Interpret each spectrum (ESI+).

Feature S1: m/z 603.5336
strong (>30%): 603.5334 [C39H71O4+ (precursor)]
medium (5-30%): 69.0699 [C5H9+] 81.0696 [C6H9+] 83.0855 [C6H11+] 95.0855 [C7H11+] 97.1010 [C7H13+] 109.1012 [C8H13+] 121.1012 [C9H13+] 135.1166 [C10H15+]
weak (<5%): 149.1321 [C11H17+]
Annotation: Composition C39H71O4+; not identified further. Likely class: Glycerolipids. Estimated probability 1.00. RT 21.1 min.

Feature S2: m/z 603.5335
strong (>30%): 603.5336 [C39H71O4+ (precursor)]
medium (5-30%): 69.0697 [C5H9+] 83.0851 [C6H11+] 95.0852 [C7H11+] 109.1007 [C8H13+] 121.1015 [C9H13+] 135.1172 [C10H15+]
weak (<5%): 149.1324 [C11H17+]
Annotation: Composition C39H71O4+; not identified further. Likely class: Glycerolipids. Estimated probability 1.00. RT 21.9 min.

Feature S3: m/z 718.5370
strong (>30%): 577.5187 [C37H69O4+] 718.5373 [C39H77NO8P+ (precursor)]
medium (5-30%): 83.0850 [C6H11+] 95.0853 [C7H11+] 97.1010 [C7H13+] 109.1008 [C8H13+] 111.1167 [C8H15+] 123.1165 [C9H15+] 135.1169 [C10H15+] 239.2371 [C16H31O+] 265.2532 [C18H33O+] 308.2947 [C20H38NO+]
weak (<5%): 71.0853 [C5H11+] 99.1166 137.1323 [C10H17+] 280.2639 [C18H34NO+] 313.2728
Annotation: Fragments are those of a phosphatidylethanolamine. Mass fits PE 34:1, C39H76NO8P, as [M+H]+. Only the total of carbons and double bonds is known. RT 21.7 min.

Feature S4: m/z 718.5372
strong (>30%): 577.5184 [C37H69O4+] 718.5363 [C39H77NO8P+ (precursor)]
medium (5-30%): 81.0695 [C6H9+] 85.1009 [C6H13+] 95.0853 [C7H11+] 97.1009 [C7H13+] 109.1008 [C8H13+] 111.1169 [C8H15+] 123.1165 [C9H15+] 135.1166 [C10H15+] 239.2378 [C16H31O+] 265.2521 [C18H33O+] 308.2944 [C20H38NO+]
weak (<5%): 71.0853 280.2641 [C18H34NO+] 313.2737
Annotation: Level 3: PE 34:1 | C39H76NO8P | [M+H]+. RT 21.7 min.

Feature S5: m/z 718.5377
strong (>30%): 577.5183 [C37H69O4+] 718.5363 [C39H77NO8P+ (precursor)]
medium (5-30%): 71.0853 [C5H11+] 81.0699 [C6H9+] 95.0856 [C7H11+] 97.1009 [C7H13+] 109.1008 [C8H13+] 123.1171 [C9H15+] 135.1172 [C10H15+] 239.2378 [C16H31O+] 308.2950 [C20H38NO+]
weak (<5%): 165.1647
Annotation: Lipid: PE 34:1 (C39H76NO8P, [M+H]+). RT 21.4 min.

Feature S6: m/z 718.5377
strong (>30%): 95.0852 [C7H11+] 577.5182 [C37H69O4+] 718.5367 [C39H77NO8P+ (precursor)]
medium (5-30%): 71.0852 [C5H11+] 81.0696 [C6H9+] 83.0852 [C6H11+] 85.1009 [C6H13+] 97.1011 [C7H13+] 109.1010 [C8H13+] 111.1170 [C8H15+] 121.1012 [C9H13+] 123.1167 [C9H15+] 135.1170 [C10H15+] 137.1323 [C10H17+] 149.1317 [C11H17+] 237.2214 [C16H29O+] 239.2368 [C16H31O+] 265.2522 [C18H33O+] 280.2635 [C18H34NO+] 308.2955 [C20H38NO+]
weak (<5%): 99.1167 165.1635 219.2101 313.2735 339.2892
Annotation: Level 3: PE 34:1 | C39H76NO8P | [M+H]+. Sum composition; the individual chains are not resolved. RT 22.0 min.

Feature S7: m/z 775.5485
strong (>30%): 603.5336 [C39H71O4+]
medium (5-30%): 69.0695 [C5H9+] 81.0696 [C6H9+] 95.0852 [C7H11+] 97.1011 [C7H13+] 109.1010 [C8H13+] 111.1162 [C8H15+] 115.0863 121.1013 [C9H13+] 135.1170 [C10H15+] 149.1322 [C11H17+] 184.0731 265.2525 [C18H33O+] 339.2893 [C21H39O3+] 742.5703 757.6061
weak (<5%): 163.1482 [C12H19+] 406.3309
Annotation: Best ion formula, uncertain: C42H80O10P+. RT 21.4 min.

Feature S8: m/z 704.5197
strong (>30%): 563.5032 [C36H67O4+] 704.5211 [C38H75NO8P+ (precursor)]
medium (5-30%): 81.0704 [C6H9+] 95.0854 [C7H11+] 109.1012 [C8H13+] 121.1017 [C9H13+] 135.1161 [C10H15+]
weak (<5%): 149.1331 [C11H17+]
Annotation: PE 33:1, C38H74NO8P, [M+H]+; phosphatidylethanolamine by its class-specific fragments. Only the total of carbons and double bonds is known. RT 21.9 min.

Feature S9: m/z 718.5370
strong (>30%): 577.5196 [C37H69O4+] 718.5385 [C39H77NO8P+ (precursor)]
medium (5-30%): 71.0854 [C5H11+] 83.0854 [C6H11+] 85.1013 [C6H13+] 95.0855 [C7H11+] 97.1011 [C7H13+] 109.1014 [C8H13+] 111.1171 [C8H15+] 123.1170 [C9H15+] 135.1172 [C10H15+] 265.2525 [C18H33O+] 308.2946 [C20H38NO+]
weak (<5%): 125.1322 149.1328 239.2378 [C16H31O+] 280.2640 [C18H34NO+] 339.2907
Annotation: [M+H]+ of PE 34:1, C39H76NO8P (rule-based lipid annotation). Only the total of carbons and double bonds is known. RT 21.9 min.

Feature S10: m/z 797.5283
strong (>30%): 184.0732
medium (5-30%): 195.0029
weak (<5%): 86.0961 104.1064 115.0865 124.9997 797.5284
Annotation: Unknown. RT 22.0 min.

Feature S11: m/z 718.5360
strong (>30%): 577.5186 [C37H69O4+] 718.5381 [C39H77NO8P+ (precursor)]
medium (5-30%): 71.0854 [C5H11+] 83.0854 [C6H11+] 95.0853 [C7H11+] 97.1012 [C7H13+] 109.1013 [C8H13+] 111.1168 [C8H15+] 123.1170 [C9H15+] 135.1165 [C10H15+] 239.2379 [C16H31O+] 308.2957 [C20H38NO+]
weak (<5%): 163.1482 265.2534 [C18H33O+] 280.2646 313.2743
Annotation: Lipid: PE 34:1 (C39H76NO8P, [M+H]+). Sum composition; the individual chains are not resolved. RT 21.7 min.

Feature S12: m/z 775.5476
strong (>30%): 603.5338 [C39H71O4+]
medium (5-30%): 69.0696 [C5H9+] 83.0854 [C6H11+] 95.0852 [C7H11+] 97.1009 [C7H13+] 109.1010 [C8H13+] 121.1011 [C9H13+] 123.1167 [C9H15+] 135.1165 [C10H15+] 149.1323 [C11H17+] 184.0730 247.2423 [C18H31+] 265.2530 [C18H33O+] 339.2892 [C21H39O3+]
weak (<5%): 98.9843 115.0868 155.0103 163.1480 406.3327 757.6054
Annotation: Best ion formula, uncertain: C42H80O10P+. RT 21.4 min.

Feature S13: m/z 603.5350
strong (>30%): 603.5334 [C39H71O4+ (precursor)]
medium (5-30%): 69.0698 [C5H9+] 83.0854 [C6H11+] 95.0854 [C7H11+] 109.1010 [C8H13+] 121.1004 [C9H13+] 135.1171 [C10H15+]
weak (<5%): 149.1326 [C11H17+]
Annotation: Best ion formula, uncertain: C39H71O4+. RT 21.4 min.

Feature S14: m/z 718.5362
strong (>30%): 95.0856 [C7H11+] 577.5186 [C37H69O4+] 718.5379 [C39H77NO8P+ (precursor)]
medium (5-30%): 71.0853 [C5H11+] 81.0698 [C6H9+] 85.1011 [C6H13+] 97.1015 [C7H13+] 109.1014 [C8H13+] 111.1169 [C8H15+] 121.1015 [C9H13+] 123.1170 [C9H15+] 135.1170 [C10H15+] 137.1324 [C10H17+] 149.1323 [C11H17+] 239.2378 [C16H31O+] 265.2531 [C18H33O+] 280.2640 [C18H34NO+] 308.2961 [C20H38NO+]
weak (<5%): 99.1166 165.1640 219.2109 313.2730 [C19H37O3+]
Annotation: Fragments are those of a phosphatidylethanolamine. Mass fits PE 34:1, C39H76NO8P, as [M+H]+. Only the total of carbons and double bonds is known. RT 21.9 min.

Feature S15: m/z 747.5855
strong (>30%): 115.0864 [C5H11N2O+] 747.5862 [C42H80N2NaO7+ (precursor)]
medium (5-30%): 70.0648 [C4H8N+] 133.0971 [C5H13N2O2+] 289.2164 [C19H29O2+] 307.2279 [C19H31O3+] 406.3328 [C25H44NO3+] 423.3590 745.5728
weak (<5%): 95.0855 [C7H11+] 109.1011 141.0671 159.0759 577.5176 604.5375
Annotation: Composition C42H80N2NaO7+; not identified further. Another ion of the same compound would help confirm this. Estimated probability 0.93. RT 21.3 min.

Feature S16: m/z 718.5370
strong (>30%): 577.5186 [C37H69O4+] 718.5370 [C39H77NO8P+ (precursor)]
medium (5-30%): 71.0851 [C5H11+] 81.0697 [C6H9+] 95.0854 [C7H11+] 109.1011 [C8H13+] 123.1168 [C9H15+] 135.1166 [C10H15+] 265.2518 [C18H33O+]
weak (<5%): 308.2959 [C20H38NO+]
Annotation: Lipid: PE 34:1 (C39H76NO8P, [M+H]+). Sum composition; the individual chains are not resolved. RT 21.4 min.

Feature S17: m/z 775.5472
strong (>30%): 603.5338 [C39H71O4+]
medium (5-30%): 83.0851 [C6H11+] 95.0855 [C7H11+] 109.1012 [C8H13+] 115.0867 121.1008 [C9H13+] 135.1170 [C10H15+] 149.1325 [C11H17+] 184.0739 [C9H12O4+•] 218.1539 265.2522 [C18H33O+] 339.2892 [C21H39O3+] 742.5723
weak (<5%): 69.0696 [C5H9+] 165.1641 405.3465
Annotation: Best ion formula, uncertain: C42H80O10P+. RT 21.9 min.

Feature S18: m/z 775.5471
strong (>30%): 603.5342 [C39H71O4+]
medium (5-30%): 81.0696 [C6H9+] 95.0853 [C7H11+] 97.1010 [C7H13+] 109.1013 [C8H13+] 111.1167 [C8H15+] 115.0870 121.1012 [C9H13+] 135.1176 [C10H15+] 149.1328 [C11H17+] 184.0731 247.2420 [C18H31+] 265.2532 [C18H33O+] 339.2892 [C21H39O3+]
weak (<5%): 69.0694 165.1635 406.3329 757.6096
Annotation: Best ion formula, uncertain: C42H80O10P+. RT 21.4 min.

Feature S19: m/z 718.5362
strong (>30%): 577.5183 [C37H69O4+] 718.5358 [C39H77NO8P+ (precursor)]
medium (5-30%): 81.0697 [C6H9+] 95.0854 [C7H11+] 109.1010 [C8H13+] 123.1167 [C9H15+] 239.2373 [C16H31O+] 308.2947 [C20H38NO+]
weak (<5%): 265.2526 [C18H33O+]
Annotation: PE 34:1, C39H76NO8P, [M+H]+; phosphatidylethanolamine by its class-specific fragments. RT 21.4 min.

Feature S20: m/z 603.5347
strong (>30%): 603.5334 [C39H71O4+ (precursor)]
medium (5-30%): 69.0698 [C5H9+] 83.0853 [C6H11+] 95.0853 [C7H11+] 109.1010 [C8H13+] 121.1008 [C9H13+] 135.1178 [C10H15+]
Annotation: Composition C39H71O4+; not identified further. Likely class: Glycerolipids. Estimated probability 1.00. RT 21.9 min.

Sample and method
Organism or sample type: Epibacterium
Instrument: impact II
Medium: broth
Extract: Lyophilized
Strain: Cnat-2-28
Data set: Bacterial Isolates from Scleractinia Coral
